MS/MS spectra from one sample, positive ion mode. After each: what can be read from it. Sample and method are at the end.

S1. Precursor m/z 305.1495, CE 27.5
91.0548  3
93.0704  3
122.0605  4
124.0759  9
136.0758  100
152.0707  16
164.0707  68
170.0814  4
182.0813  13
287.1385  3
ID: Composition C16H21N2O4+; not identified further. Likely class: Pyridines and derivatives. Estimated probability 1.00.
Assigned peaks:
182.0813 C9H12NO3+ (C7H9NO lost)
164.0707 C9H10NO2+ (C7H11NO2 lost)
152.0707 C8H10NO2+ (C8H11NO2 lost)
136.0758 C8H10NO+ (C8H11NO3 lost)
124.0759 C7H10NO+ (C9H11NO3 lost)

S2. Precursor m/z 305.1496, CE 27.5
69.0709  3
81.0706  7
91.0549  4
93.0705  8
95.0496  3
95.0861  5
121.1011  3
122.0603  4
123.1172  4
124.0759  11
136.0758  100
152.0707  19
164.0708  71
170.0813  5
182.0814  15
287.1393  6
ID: Composition C16H21N2O4+; not identified further. Likely class: Pyridines and derivatives. Estimated probability 1.00.
Assigned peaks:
287.1393 C16H19N2O3+ (H2O lost)
182.0814 C9H12NO3+ (C7H9NO lost)
170.0813 C8H12NO3+ (C8H9NO lost)
164.0708 C9H10NO2+ (C7H11NO2 lost)
152.0707 C8H10NO2+ (C8H11NO2 lost)
136.0758 C8H10NO+ (C8H11NO3 lost)
124.0759 C7H10NO+ (C9H11NO3 lost)
122.0603 C7H8NO+ (C9H13NO3 lost)
95.0861 C7H11+
93.0705 C7H9+
91.0549 C7H7+
81.0706 C6H9+

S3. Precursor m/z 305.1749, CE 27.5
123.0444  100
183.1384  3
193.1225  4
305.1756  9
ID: Composition C18H25O4+; not identified further. Estimated probability 0.98.
Assigned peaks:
305.1756 C18H25O4+ (precursor)
123.0444 C7H7O2+ (C11H18O2 lost)

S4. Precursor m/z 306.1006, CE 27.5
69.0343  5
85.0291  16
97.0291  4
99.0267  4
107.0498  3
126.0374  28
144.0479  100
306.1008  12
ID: Ion C12H20NO6S+, likely [M+H]+ of C12H19NO6S; structure open. Estimated probability 0.95.
Assigned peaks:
306.1008 C12H20NO6S+ (precursor)
144.0479 C6H10NOS+ (C6H10O5 lost)
126.0374 C6H8NS+ (C6H12O6 lost)
99.0267 C5H7S+
85.0291 C4H5O2+
69.0343 C4H5O+
Chance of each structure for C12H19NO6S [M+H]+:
Cc1ncsc1CCOC1OC(CO)C(O)C(O)C1O (in silico), p=21%
Cc1csc(CCOC2OC(CO)C(O)C(O)C2O)n1, p=3%
not listed, p=76%

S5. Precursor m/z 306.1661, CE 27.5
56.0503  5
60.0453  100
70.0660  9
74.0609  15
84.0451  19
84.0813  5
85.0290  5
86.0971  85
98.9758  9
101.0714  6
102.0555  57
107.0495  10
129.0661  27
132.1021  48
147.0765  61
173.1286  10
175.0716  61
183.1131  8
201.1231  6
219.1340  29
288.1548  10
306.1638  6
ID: Ion C12H24N3O6+, likely [M+H]+ of C12H23N3O6; structure open. Likely class: Polypeptides. Estimated probability 0.98.
Assigned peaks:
306.1638 C12H24N3O6+ (precursor)
219.1340 C9H19N2O4+ (C3H5NO2 lost)
201.1231 C9H17N2O3+ (C3H7NO3 lost)
183.1131 C9H15N2O2+ (C3H9NO4 lost)
175.0716 C6H11N2O4+ (C6H13NO2 lost)
173.1286 C8H17N2O2+ (C4H7NO4 lost)
147.0765 C5H11N2O3+ (C7H13NO3 lost)
132.1021 C6H14NO2+ (C6H10N2O4 lost)
129.0661 C5H9N2O2+ (C7H15NO4 lost)
107.0495 C7H7O+ (C5H17N3O5 lost)
102.0555 C4H8NO2+
101.0714 C4H9N2O+
86.0971 C5H12N+
85.0290 C4H5O2+
84.0813 C5H10N+
84.0451 C4H6NO+
74.0609 C3H8NO+
70.0660 C4H8N+
60.0453 C2H6NO+
56.0503 C3H6N+
Chance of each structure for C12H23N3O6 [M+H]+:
Ser-Ser-Leu, CC(C)CC(NC(=O)C(CO)NC(=O)C(N)CO)C(=O)O, p=49%
Ser-Ser-Ile, CCC(C)C(NC(=O)C(CO)NC(=O)C(N)CO)C(=O)O, p=10%
not listed, p=41%

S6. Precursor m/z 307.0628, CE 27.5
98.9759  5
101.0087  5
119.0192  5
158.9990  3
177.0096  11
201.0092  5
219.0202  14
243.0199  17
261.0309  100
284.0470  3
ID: No confident match or formula.

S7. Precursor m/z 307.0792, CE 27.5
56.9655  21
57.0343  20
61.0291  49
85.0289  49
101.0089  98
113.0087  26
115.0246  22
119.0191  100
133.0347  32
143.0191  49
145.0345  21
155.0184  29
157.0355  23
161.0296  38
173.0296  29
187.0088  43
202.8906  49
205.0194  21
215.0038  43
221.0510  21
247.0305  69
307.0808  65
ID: Unknown.

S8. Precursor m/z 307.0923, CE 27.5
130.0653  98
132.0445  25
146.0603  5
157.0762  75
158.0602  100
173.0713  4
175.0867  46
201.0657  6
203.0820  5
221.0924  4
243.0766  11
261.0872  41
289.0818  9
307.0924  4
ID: Ion C14H15N2O6+, likely [M+H]+ of C14H14N2O6; structure open. Estimated probability 0.98.
Assigned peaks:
307.0924 C14H15N2O6+ (precursor)
261.0872 C13H13N2O4+ (CH2O2 lost)
243.0766 C13H11N2O3+ (CH2O2 + H2O lost)
203.0820 C11H11N2O2+ (C3H4O4 lost)
201.0657 C11H9N2O2+ (C3H6O4 lost)
175.0867 C10H11N2O+ (C4H4O5 lost)
173.0713 C10H9N2O+ (C4H6O5 lost)
158.0602 C10H8NO+ (C4H7NO5 lost)
157.0762 C10H9N2+ (C4H6O6 lost)
146.0603 C9H8NO+ (C5H7NO5 lost)
132.0445 C8H6NO+ (C6H9NO5 lost)
130.0653 C9H8N+ (C5H7NO6 lost)

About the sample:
Organism listed for the study: Bletilla striata
Acquired on: Q Exactive
Data set: Reference metabolome of Bletilla striata, several tissues, redundant spectra removed
